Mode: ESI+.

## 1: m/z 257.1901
67.0551 <18>[C5H7+ loss of C13H18O]  81.0706 <25>[C6H9+ loss of C12H16O]  93.0704 <25>[C7H9+ loss of C11H16O]  95.0861 <23>[C7H11+ loss of C11H14O]  105.0703 <29>[C8H9+ loss of C10H16O]  107.0859 <26>[C8H11+ loss of C10H14O]  109.1015 <23>[C8H13+ loss of C10H12O]  119.0858 <44>[C9H11+ loss of C9H14O]  121.1014 <37>[C9H13+ loss of C9H12O]  134.9961 <16>  143.0855 <29>[C11H11+ loss of C7H14O]  157.1012 <46>[C12H13+ loss of C6H12O]  159.1169 <21>[C12H15+ loss of C6H10O]  161.1323 <18>[C12H17+ loss of C6H8O]  171.1171 <21>[C13H15+ loss of C5H10O]  199.1482 <100>[C15H19+ loss of C3H6O]  239.1795 <19>[C18H23+ loss of H2O]  257.1905 <74>[C18H25O+ (precursor)]
Composition C18H25O+; not identified further. Collision energy 27.5.

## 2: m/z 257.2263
81.0706 <15>[C6H9+ loss of C13H20]  93.0704 <13>[C7H9+ loss of C12H20]  95.0861 <25>[C7H11+ loss of C12H18]  105.0703 <13>[C8H9+ loss of C11H20]  107.0859 <20>[C8H11+ loss of C11H18]  109.1015 <14>[C8H13+ loss of C11H16]  119.0858 <19>[C9H11+ loss of C10H18]  121.1014 <18>[C9H13+ loss of C10H16]  133.1013 <16>[C10H13+ loss of C9H16]  135.1169 <15>[C10H15+ loss of C9H14]  145.1013 <18>[C11H13+ loss of C8H16]  147.1171 <11>[C11H15+ loss of C8H14]  159.1169 <19>[C12H15+ loss of C7H14]  161.1324 <11>[C12H17+ loss of C7H12]  173.1325 <20>[C13H17+ loss of C6H12]  187.1483 <19>[C14H19+ loss of C5H10]  201.1639 <17>[C15H21+ loss of C4H8]  257.2264 <100>[C19H29+ (precursor)]
Composition C19H29+; not identified further. Collision energy 27.5.

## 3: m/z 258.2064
55.0550 <4>  57.0707 <45>[C4H9+]  62.0609 <3>  67.0550 <9>[C5H7+ loss of C9H21NO3]  69.0707 <2>  71.0863 <21>[C5H11+ loss of C9H17NO3]  76.0400 <100>[C2H6NO2+ loss of C12H22O]  81.0705 <9>[C6H9+ loss of C8H19NO3]  83.0862 <5>[C6H11+ loss of C8H17NO3]  85.1019 <12>[C6H13+ loss of C8H15NO3]  95.0860 <18>[C7H11+ loss of C7H17NO3]  109.1015 <11>[C8H13+ loss of C6H15NO3]  183.1743 <14>[C12H23O+ loss of C2H5NO2]
N-Lauroylglycine, CCCCCCCCCCCC(=O)NCC(=O)O or a close isomer (C14H27NO3, [M+H]+). Collision energy 27.5.
Candidates for C14H27NO3 [M+H]+, with the chance of each: N-Lauroylglycine, CCCCCCCCCCCC(=O)NCC(=O)O 92%; none of these 8%

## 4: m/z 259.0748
56.9657 <7>  67.0425 <3>  69.0343 <3>  70.0660 <4>[C4H8N+ loss of C6H7NO4S]  74.0065 <9>[C2H4NS+ loss of C8H11NO4]  84.0451 <4>  84.0814 <7>[C5H10N+ loss of C5H5NO4S]  85.0292 <3>  86.0971 <4>  97.0289 <4>  98.9759 <3>  100.0220 <97>[C4H6NS+ loss of C6H9NO4]  116.9863 <4>  118.0324 <5>[C4H8NOS+ loss of C6H7NO3]  129.1025 <3>  146.0270 <100>[C5H8NO2S+ loss of C5H7NO2]  213.0701 <22>[C9H13N2O2S+ loss of CH2O2]  259.0748 <19>[C10H15N2O4S+ (precursor)]
Composition C10H15N2O4S+; not identified further. Collision energy 27.5.

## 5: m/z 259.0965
55.0187 <18>[C3H3O+]  67.0551 <7>[C5H7+ loss of C10H8O4]  69.0707 <28>[C5H9+ loss of C10H6O4]  79.0549 <19>[C6H7+ loss of C9H8O4]  81.0706 <7>[C6H9+ loss of C9H6O4]  89.0391 <11>[C7H5+ loss of C8H10O4]  97.0653 <100>[C6H9O+ loss of C9H6O3]  117.0337 <11>[C8H5O+ loss of C7H10O3]  119.0856 <6>[C9H11+ loss of C6H4O4]  135.0442 <22>[C8H7O2+ loss of C7H8O2]  145.0283 <13>[C9H5O2+ loss of C6H10O2]  159.1170 <7>[C12H15+ loss of C3O4]  161.0233 <15>[C9H5O3+ loss of C6H10O]  163.0390 <81>[C9H7O3+ loss of C6H8O]  173.0235 <37>  215.0702 <43>[C13H11O3+ loss of C2H4O]  217.0496 <29>[C12H9O4+ loss of C3H6]  259.0966 <48>[C15H15O4+ (precursor)]
Composition C15H15O4+; not identified further. Collision energy 27.5.

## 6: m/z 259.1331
56.9656 <6>  57.0709 <6>[C4H9+]  72.0815 <6>  79.0548 <7>[C6H7+ loss of C10H12O3]  90.0918 <5>  91.0548 <20>[C7H7+ loss of C9H12O3]  93.0704 <21>[C7H9+ loss of C9H10O3]  95.0497 <9>[C6H7O+ loss of C10H12O2]  103.0547 <20>[C8H7+ loss of C8H12O3]  105.0702 <19>[C8H9+ loss of C8H10O3]  107.0497 <7>[C7H7O+ loss of C9H12O2]  121.0650 <100>[C8H9O+ loss of C8H10O2]  135.0803 <5>[C9H11O+ loss of C7H8O2]  139.0754 <4>[C8H11O2+ loss of C8H8O]  151.0754 <59>[C9H11O2+ loss of C7H8O]  152.0831 <7>  165.0911 <33>[C10H13O2+ loss of C6H6O]  259.1330 <67>[C16H19O3+ (precursor)]
Composition C16H19O3+; not identified further. Collision energy 27.5.

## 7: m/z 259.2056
67.0551 <16>[C5H7+ loss of C13H20O]  79.0549 <14>[C6H7+ loss of C12H20O]  81.0706 <18>[C6H9+ loss of C12H18O]  91.0548 <31>[C7H7+ loss of C11H20O]  93.0704 <15>[C7H9+ loss of C11H18O]  105.0703 <46>[C8H9+ loss of C10H18O]  119.0858 <28>[C9H11+ loss of C9H16O]  131.0857 <20>[C10H11+ loss of C8H16O]  133.1013 <24>[C10H13+ loss of C8H14O]  145.1012 <17>[C11H13+ loss of C7H14O]  147.1169 <15>[C11H15+ loss of C7H12O]  159.1169 <19>[C12H15+ loss of C6H12O]  161.1325 <25>[C12H17+ loss of C6H10O]  171.1168 <17>[C13H15+ loss of C5H12O]  173.1326 <15>[C13H17+ loss of C5H10O]  175.1482 <26>[C13H19+ loss of C5H8O]  241.1951 <44>[C18H25+ loss of H2O]  259.2057 <100>[C18H27O+ (precursor)]
Composition C18H27O+; not identified further. Collision energy 27.5.

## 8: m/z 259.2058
69.0707 <28>[C5H9+ loss of C13H18O]  81.0706 <39>[C6H9+ loss of C12H18O]  93.0704 <30>[C7H9+ loss of C11H18O]  95.0861 <43>[C7H11+ loss of C11H16O]  97.0653 <74>[C6H9O+ loss of C12H18]  107.0860 <31>[C8H11+ loss of C10H16O]  109.1016 <59>[C8H13+ loss of C10H14O]  119.0859 <37>[C9H11+ loss of C9H16O]  121.1015 <41>[C9H13+ loss of C9H14O]  123.1171 <47>[C9H15+ loss of C9H12O]  137.0960 <37>[C9H13O+ loss of C9H14]  145.1013 <39>[C11H13+ loss of C7H14O]  159.1170 <33>[C12H15+ loss of C6H12O]  163.0392 <33>  173.0235 <31>  201.1639 <47>[C15H21+ loss of C3H6O]  215.0704 <32>  259.2058 <100>[C18H27O+ (precursor)]
Composition C18H27O+; not identified further. Collision energy 27.5.

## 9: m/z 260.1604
56.0503 <5>[C3H6N+]  56.9657 <6>  69.0706 <5>[C5H9+ loss of C6H13N3O4]  83.0610 <47>[C4H7N2+ loss of C7H15NO4]  84.0450 <65>[C4H6NO+ loss of C7H16N2O3]  84.0815 <16>[C5H10N+ loss of C6H12N2O4]  86.0970 <100>[C5H12N+ loss of C6H10N2O4]  101.0714 <7>[C4H9N2O+ loss of C7H13NO3]  107.0495 <11>[C7H7O+ loss of C4H15N3O3]  116.9861 <4>  126.0223 <7>  130.0655 <6>[C9H8N+ loss of C2H14N2O4]  132.1022 <25>[C6H14NO2+ loss of C5H8N2O2]  157.1338 <7>[C8H17N2O+ loss of C3H5NO3]  196.1444 <5>[C10H18N3O+ loss of CH2O2 + H2O]  197.1287 <26>[C10H17N2O2+ loss of CH5NO2]  242.1499 <48>[C11H20N3O3+ loss of H2O]  243.1339 <25>[C11H19N2O4+ loss of NH3]
Ion C11H22N3O4+, likely [M+H]+ of C11H21N3O4; structure open. Collision energy 27.5.
Candidates for C11H21N3O4 [M+H]+, with the chance of each: Gln-Ile, CCC(C)C(NC(=O)C(N)CCC(N)=O)C(=O)O 10%; Gln-Leu, CC(C)CC(NC(=O)C(N)CCC(N)=O)C(=O)O 6%; none of these 84%

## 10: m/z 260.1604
56.0503 <8>[C3H6N+]  70.0660 <5>[C4H8N+ loss of C7H14N2O4]  83.0610 <34>[C4H7N2+ loss of C7H15NO4]  84.0451 <48>[C4H6NO+ loss of C7H16N2O3]  84.0814 <100>[C5H10N+ loss of C6H12N2O4]  86.0971 <79>[C5H12N+ loss of C6H10N2O4]  104.1074 <6>[C5H14NO+ loss of C6H8N2O3]  129.1024 <14>[C6H13N2O+ loss of C5H9NO3]  130.0500 <19>[C5H8NO3+ loss of C6H14N2O]  130.0864 <8>[C6H12NO2+ loss of C5H10N2O2]  132.1021 <14>[C6H14NO2+ loss of C5H8N2O2]  147.0764 <25>[C5H11N2O3+ loss of C6H11NO]  147.1128 <11>[C6H15N2O2+ loss of C5H7NO2]  197.1286 <16>[C10H17N2O2+ loss of CH5NO2]  242.1500 <31>[C11H20N3O3+ loss of H2O]  243.1339 <17>[C11H19N2O4+ loss of NH3]  243.1707 <7>  260.1608 <5>[C11H22N3O4+ (precursor)]
Ion C11H22N3O4+, likely [M+H]+ of C11H21N3O4; structure open. Collision energy 27.5.
Candidates for C11H21N3O4 [M+H]+, with the chance of each: Gln-Ile, CCC(C)C(NC(=O)C(N)CCC(N)=O)C(=O)O 32%; Gln-Leu, CC(C)CC(NC(=O)C(N)CCC(N)=O)C(=O)O 4%; none of these 64%

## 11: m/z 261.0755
81.0341 <8>[C5H5O+ loss of C9H8O4]  91.0547 <7>[C7H7+ loss of C7H6O5]  107.0495 <100>[C7H7O+ loss of C7H6O4]  109.0287 <7>[C6H5O2+ loss of C8H8O3]  119.0494 <10>[C8H7O+ loss of C6H6O4]  127.0391 <13>[C6H7O3+ loss of C8H6O2]  131.0493 <18>[C9H7O+ loss of C5H6O4]  144.0570 <12>[C10H8O+•]  145.0649 <12>[C10H9O+ loss of C4H4O4]  147.0440 <22>[C9H7O2+ loss of C5H6O3]  169.0650 <7>[C12H9O+ loss of C2H4O4]  173.0598 <18>[C11H9O2+ loss of C3H4O3]  179.0341 <10>[C9H7O4+ loss of C5H6O]  187.0751 <14>[C12H11O2+ loss of C2H2O3]  189.0545 <11>[C11H9O3+ loss of C3H4O2]  197.0597 <11>[C13H9O2+ loss of CH2O2 + H2O]  215.0701 <41>[C13H11O3+ loss of CH2O2]  261.0755 <57>[C14H13O5+ (precursor)]
Ion C14H13O5+, likely [M+H]+ of C14H12O5; structure open. Collision energy 27.5.
Candidates for C14H12O5 [M+H]+, with the chance of each: Pintulin, O=C1C=C2COC(OCc3cccc(O)c3)C=C2O1 23%; O=Cc1ccc(COC(=O)Cc2ccc(O)cc2)o1 (in silico) 8%; none of these 69%

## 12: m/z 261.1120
69.0341 <2>[C4H5O+ loss of C11H12O3]  69.8990 <2>  91.0547 <3>[C7H7+ loss of C8H10O4]  105.0703 <4>[C8H9+ loss of C7H8O4]  117.0701 <5>[C9H9+ loss of C6H8O4]  129.0700 <3>[C10H9+ loss of C5H8O4]  130.0776 <4>[C10H10+•]  145.1011 <20>[C11H13+ loss of C4H4O4]  155.0857 <10>[C12H11+ loss of C3H6O4]  158.0727 <28>[C11H10O+•]  171.0801 <3>[C12H11O+ loss of C3H6O3]  172.0884 <5>[C12H12O+•]  173.0962 <18>[C12H13O+ loss of C3H4O3]  191.1068 <11>[C12H15O2+ loss of C3H2O2]  197.0959 <3>[C14H13O+ loss of CH2O2 + H2O]  215.1064 <3>[C14H15O2+ loss of CH2O2]  243.1014 <15>[C15H15O3+ loss of H2O]  261.1121 <100>[C15H17O4+ (precursor)]
Ion C15H17O4+, likely [M+H]+ of C15H16O4; structure open. Collision energy 27.5.

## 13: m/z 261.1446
84.0451 <12>[C4H6NO+ loss of C7H15NO4]  84.0815 <4>[C5H10N+ loss of C6H11NO5]  85.0846 <2>  86.0970 <100>[C5H12N+ loss of C6H9NO5]  102.0554 <4>[C4H8NO2+ loss of C7H13NO3]  130.0500 <5>[C5H8NO3+ loss of C6H13NO2]  132.1020 <2>  148.0605 <19>[C5H10NO4+ loss of C6H11NO]  197.1279 <2>  243.1342 <3>[C11H19N2O4+ loss of H2O]  261.1448 <8>[C11H21N2O5+ (precursor)]
[M+H]+ of C11H20N2O5. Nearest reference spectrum Leu-Glu, CC(C)CC(N)C(=O)NC(CCC(=O)O)C(=O)O; the fit is partial, so an isomer is as likely. Ambiguous: Isoleucylglutamate (CCC(C)C(N)C(=O)NC(CCC(=O)O)C(=O)O) fits too. Collision energy 27.5.

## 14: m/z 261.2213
67.0551 <45>[C5H7+ loss of C13H22O]  79.0549 <55>[C6H7+ loss of C12H22O]  81.0706 <49>[C6H9+ loss of C12H20O]  91.0548 <34>[C7H7+ loss of C11H22O]  93.0704 <71>[C7H9+ loss of C11H20O]  95.0860 <37>[C7H11+ loss of C11H18O]  105.0702 <29>[C8H9+ loss of C10H20O]  107.0859 <42>[C8H11+ loss of C10H18O]  119.0859 <17>[C9H11+ loss of C9H18O]  121.1014 <35>[C9H13+ loss of C9H16O]  131.0857 <29>[C10H11+ loss of C8H18O]  133.1014 <16>[C10H13+ loss of C8H16O]  135.1170 <28>[C10H15+ loss of C8H14O]  145.1011 <24>[C11H13+ loss of C7H16O]  147.1169 <17>[C11H15+ loss of C7H14O]  159.1170 <16>[C12H15+ loss of C6H14O]  243.2109 <56>[C18H27+ loss of H2O]  261.2213 <100>[C18H29O+ (precursor)]
Composition C18H29O+; not identified further. Collision energy 27.5.

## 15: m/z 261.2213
55.0551 <15>[C4H7+]  67.0550 <49>[C5H7+ loss of C13H22O]  79.0549 <59>[C6H7+ loss of C12H22O]  81.0706 <62>[C6H9+ loss of C12H20O]  91.0548 <33>[C7H7+ loss of C11H22O]  93.0704 <79>[C7H9+ loss of C11H20O]  95.0861 <38>[C7H11+ loss of C11H18O]  105.0703 <20>[C8H9+ loss of C10H20O]  107.0859 <51>[C8H11+ loss of C10H18O]  119.0856 <18>[C9H11+ loss of C9H18O]  121.1014 <44>[C9H13+ loss of C9H16O]  131.0858 <19>[C10H11+ loss of C8H18O]  135.1168 <36>[C10H15+ loss of C8H14O]  145.1010 <16>[C11H13+ loss of C7H16O]  149.1326 <29>[C11H17+ loss of C7H12O]  163.1481 <23>[C12H19+ loss of C6H10O]  243.2108 <30>[C18H27+ loss of H2O]  261.2214 <100>[C18H29O+ (precursor)]
Composition C18H29O+; not identified further. Collision energy 27.5.

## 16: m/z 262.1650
59.0500 <9>[C3H7O+]  60.0816 <9>[C3H10N+]  85.0291 <100>[C4H5O2+ loss of C8H19NO3]  144.1019 <4>  145.0496 <15>[C6H9O4+ loss of C6H15NO]  185.0801 <2>  262.1650 <63>[C12H24NO5+ (precursor)]
acylcarnitine; CAR 5:0;O; C12H23NO5; [M+H]+. Only the carbons, unsaturation and extra oxygens of the chain are known. Collision energy 27.5.

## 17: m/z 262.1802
57.0708 <2>[C4H9+]  69.0707 <2>[C5H9+ loss of C11H15NO2]  70.0659 <5>[C4H8N+ loss of C12H16O2]  71.0863 <1>  73.0292 <2>[C3H5O2+ loss of C13H19N]  73.0656 <1>  88.0763 <5>[C4H10NO+ loss of C12H14O]  114.0916 <2>[C6H12NO+ loss of C10H12O]  132.0809 <2>[C9H10N+ loss of C7H14O2]  132.1021 <7>[C6H14NO2+ loss of C10H10]  133.0886 <4>  148.1121 <45>[C10H14N+ loss of C6H10O2]  150.1126 <6>  171.1168 <2>[C13H15+ loss of C3H9NO2]  217.1229 <1>  218.2114 <2>  245.1175 <1>  262.1802 <100>[C16H24NO2+ (precursor)]
Composition C16H24NO2+; not identified further. Collision energy 27.5.

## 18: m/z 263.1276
79.0547 <4>[C6H7+ loss of C9H12O4]  81.0704 <4>  91.0549 <6>[C7H7+ loss of C8H12O4]  105.0702 <7>[C8H9+ loss of C7H10O4]  117.0701 <12>[C9H9+ loss of C6H10O4]  129.0700 <19>[C10H9+ loss of C5H10O4]  131.0859 <15>[C10H11+ loss of C5H8O4]  143.0856 <25>[C11H11+ loss of C4H8O4]  145.1013 <10>[C11H13+ loss of C4H6O4]  171.1168 <100>[C13H15+ loss of C2H4O4]  173.1329 <8>[C13H17+ loss of C2H2O4]  181.1012 <6>[C14H13+ loss of CH6O4]  189.1272 <5>[C13H17O+ loss of C2H2O3]  199.1118 <22>[C14H15O+ loss of CH2O2 + H2O]  217.1223 <65>[C14H17O2+ loss of CH2O2]  227.1072 <4>[C15H15O2+ loss of 2 H2O]  245.1174 <60>[C15H17O3+ loss of H2O]  263.1277 <25>[C15H19O4+ (precursor)]
Ion C15H19O4+, likely [M+H]+ of C15H18O4; structure open. Likely class: Prenol lipids. Collision energy 27.5.

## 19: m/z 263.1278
81.0706 <6>[C6H9+ loss of C9H10O4]  91.0548 <7>[C7H7+ loss of C8H12O4]  105.0703 <14>[C8H9+ loss of C7H10O4]  117.0702 <11>[C9H9+ loss of C6H10O4]  129.0701 <26>[C10H9+ loss of C5H10O4]  131.0858 <18>[C10H11+ loss of C5H8O4]  143.0856 <29>[C11H11+ loss of C4H8O4]  145.1013 <11>[C11H13+ loss of C4H6O4]  156.0939 <7>  157.1012 <7>[C12H13+ loss of C3H6O4]  171.1169 <100>[C13H15+ loss of C2H4O4]  173.1326 <9>[C13H17+ loss of C2H2O4]  181.1017 <8>[C14H13+ loss of CH6O4]  189.1272 <6>[C13H17O+ loss of C2H2O3]  199.1119 <29>[C14H15O+ loss of CH2O2 + H2O]  217.1224 <74>[C14H17O2+ loss of CH2O2]  245.1173 <54>[C15H17O3+ loss of H2O]  263.1276 <29>[C15H19O4+ (precursor)]
Ion C15H19O4+, likely [M+H]+ of C15H18O4; structure open. Collision energy 27.5.

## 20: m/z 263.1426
56.0504 <62>[C3H6N+]  56.9657 <5>  61.0115 <44>[C2H5S+]  70.0659 <7>[C4H8N+ loss of C7H15NO3S]  74.0608 <6>[C3H8NO+ loss of C8H15NO2S]  81.0705 <4>[C6H9+ loss of C5H14N2O3S]  86.0971 <10>[C5H12N+ loss of C6H11NO3S]  91.0549 <4>  104.0533 <100>[C4H10NS+ loss of C7H13NO3]  116.0710 <12>[C5H10NO2+ loss of C6H13NOS]  120.0810 <16>[C8H10N+ loss of C3H13NO3S]  132.1020 <5>[C6H14NO2+ loss of C5H9NOS]  161.0296 <6>  171.1173 <5>  215.1395 <8>[C10H19N2O3+ loss of CH4S]  217.1219 <4>  245.0808 <4>  263.1450 <7>[C11H23N2O3S+ (precursor)]
Ion C11H23N2O3S+, likely [M+H]+ of C11H22N2O3S; structure open. Collision energy 27.5.
Candidates for C11H22N2O3S [M+H]+, with the chance of each: methionylisoleucine, CCC(C)C(NC(=O)C(N)CCSC)C(=O)O 30%; Met-Leu, CSCCC(N)C(=O)NC(CC(C)C)C(=O)O 17%; none of these 53%

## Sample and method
Species named by the depositors: Taraxacum mongolicum
Mass spectrometer: Q Exactive
Project: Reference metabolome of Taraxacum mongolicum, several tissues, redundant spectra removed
